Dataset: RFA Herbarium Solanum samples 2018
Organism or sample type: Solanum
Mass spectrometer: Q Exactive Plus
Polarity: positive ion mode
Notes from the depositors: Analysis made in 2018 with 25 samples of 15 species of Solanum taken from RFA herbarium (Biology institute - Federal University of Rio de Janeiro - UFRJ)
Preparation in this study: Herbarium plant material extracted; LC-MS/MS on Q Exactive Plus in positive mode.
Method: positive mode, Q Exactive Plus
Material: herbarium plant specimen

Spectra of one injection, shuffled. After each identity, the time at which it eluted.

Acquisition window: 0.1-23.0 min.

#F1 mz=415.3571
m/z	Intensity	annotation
69.0704	36	C5H9+
81.0704	57	C6H9+
89.0602	20
93.0703	22	C7H9+
95.0859	77	C7H11+
105.0702	13	C8H9+
107.0859	30	C8H11+
109.1013	81	C8H13+
119.0857	30	C9H11+
121.1013	85	C9H13+
123.1168	21	C9H15+
133.0857	14
133.1013	21	C10H13+
135.1166	36	C10H15+
139.1118	37	C9H15O+
147.1168	20	C11H15+
149.1323	40	C11H17+
151.1116	15	C10H15O+
159.1167	15	C12H15+
161.1325	22	C12H17+
163.1481	20	C12H19+
173.1327	16	C13H17+
175.1481	67	C13H19+
189.1636	50	C14H21+
203.1800	16	C15H23+
207.1744	18	C14H23O+
397.3466	52	C28H45O+ loss of H2O
415.3575	100	C28H47O2+ precursor
Assignment: Composition C28H47O2+; not identified further. Confidence 1.00. It comes off at 1249 s.

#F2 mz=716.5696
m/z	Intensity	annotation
81.0703	7
95.0858	6
96.9951	4
107.0855	5
109.1012	6
125.0962	6
135.1169	5
252.2687	22	C17H34N+
264.2685	100	C18H34N+
282.2784	9	C18H36NO+
443.2620	6
497.3815	5
518.4918	27	C34H64NO2+ loss of C6H14O7
536.5034	41	C34H66NO3+ loss of C6H12O6
670.4702	5
698.5551	45
Assignment: C40H77NO9, [M+H]+: HexCer 34:1;O3 or an isomer (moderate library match). It comes off at 1253 s.

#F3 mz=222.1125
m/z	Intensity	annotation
58.0658	16	C3H8N+ loss of C9H8O3
59.0734	1
91.0545	1	C7H7+ loss of C5H9NO3
119.0493	13	C8H7O+ loss of C4H9NO2
157.9735	1
163.0390	3	C9H7O3+ loss of C3H9N
178.1226	30	C11H16NO+ loss of CO2
198.9783	3
222.1123	100	C12H16NO3+ precursor
Assignment: Composition C12H16NO3+; not identified further. Confidence 1.00. It comes off at 1315 s.
Structure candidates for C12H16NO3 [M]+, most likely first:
  C[N+](C)(C)CC(=O)c1ccc(C(=O)O)cc1 (in silico), p=0.09
  C[N+](C)(C)C(C(=O)O)C(=O)c1ccccc1 (in silico), p=0.07
  not listed, p=0.84

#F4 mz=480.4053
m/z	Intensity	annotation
57.0705	18	C4H9+
69.0704	13	C5H9+
71.0497	40	C4H7O+
71.0861	23	C5H11+
81.0704	11	C6H9+
83.0858	13	C6H11+
85.1018	15	C6H13+
95.0858	14	C7H11+
96.1080	4
96.9952	4
97.1014	19	C7H13+
109.1015	15	C8H13+
111.1170	21	C8H15+
123.1170	14	C9H15+
125.0599	35	C7H9O2+
125.1327	12	C9H17+
127.0388	31	C6H7O3+
137.0600	13	C8H9O2+
137.1326	8	C10H17+
167.0701	45	C9H11O3+
179.1072	4	C11H15O2+
213.1265	4	C15H17O+
319.3371	11
337.3461	19	C23H45O+ loss of C6H9NO3
403.3570	34	C27H47O2+ loss of C2H7NO2
407.7630	4
445.3683	20	C29H49O3+ loss of H2O + NH3
463.3783	100	C29H51O4+ loss of NH3
Assignment: Ion C29H54NO4+, likely [M+NH4]+ of C29H50O4; structure open. Confidence 0.92. It comes off at 1279 s.
Structure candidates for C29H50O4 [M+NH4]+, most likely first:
  Alpha-Tocospiro A, CC(=O)C1(O)C(C)=C(C)C(=O)C12CCC(C)(CCCC(C)CCCC(C)CCCC(C)C)O2, p=0.15
  CC(=O)C12OC(C)(CCCC(C)CCCC(C)CCCC(C)C)CCC1(O)C(=O)C(C)=C2C, p=0.05
  not listed, p=0.80

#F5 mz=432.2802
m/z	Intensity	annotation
89.0601	99	C4H9O2+
133.0860	76	C6H13O3+
177.1122	20	C8H17O4+
221.1399	7
415.2538	100	C18H39O10+ loss of NH3
432.2797	24	C18H42NO10+ precursor
Assignment: Nonaethylene glycol, OCCOCCOCCOCCOCCOCCOCCOCCOCCO or a close isomer (C18H38O10, [M+NH4]+). Confidence 0.93. It comes off at 1293 s.
Structure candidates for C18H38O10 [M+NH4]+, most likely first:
  Nonaethylene glycol, OCCOCCOCCOCCOCCOCCOCCOCCOCCO, p=0.44
  not listed, p=0.56

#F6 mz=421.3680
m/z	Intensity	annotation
55.0549	3	C4H7+
57.0706	5	C4H9+
69.0704	3	C5H9+
71.0862	5	C5H11+
81.0704	4	C6H9+
83.0497	10	C5H7O+
83.0861	6	C6H11+
95.0860	7	C7H11+
107.0860	4	C8H11+
108.9259	2
109.1015	4	C8H13+
111.1173	3	C8H15+
119.0861	3	C9H11+
137.1329	2	C10H17+
138.8419	3
147.1168	3	C11H15+
155.0110	4
161.0959	4	C11H13O+
175.1126	6	C12H15O+
183.0424	11
189.1277	5	C13H17O+
313.1231	3
349.0999	5
375.3620	14	C26H47O+ loss of CH2O2
385.0761	4
385.3483	4
403.3571	23	C27H47O2+ loss of H2O
421.3677	100	C27H49O3+ precursor
Assignment: Composition C27H49O3+; not identified further. Confidence 0.99. It comes off at 1288 s.

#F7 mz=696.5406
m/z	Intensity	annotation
250.2526	8	C17H32N+
262.2527	100	C18H32N+
272.2590	4	C16H34NO2+
280.2635	8	C18H34NO+
516.4773	34	C34H62NO2+ loss of C6H12O6
518.4932	8	C34H64NO2+ loss of C6H10O6
534.4883	10	C34H64NO3+ loss of C6H10O5
696.5406	65	C40H74NO8+ precursor
Assignment: Composition C40H74NO8+; not identified further. Confidence 1.00. It comes off at 1271 s.

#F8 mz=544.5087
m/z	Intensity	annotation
81.0701	3	C6H9+
95.0857	3	C7H11+
121.0649	63	C8H9O+
138.0913	36	C8H12NO+
544.5084	100	C36H66NO2+ precursor
Assignment: [M+H]+ of n-(4-Hydroxyphenethyl)octacosanamide (C36H65NO2); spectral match. CCCCCCCCCCCCCCCCCCCCCCCCCCCC(=O)NCCc1ccc(O)cc1 Chain isomers are possible. It comes off at 1271 s.
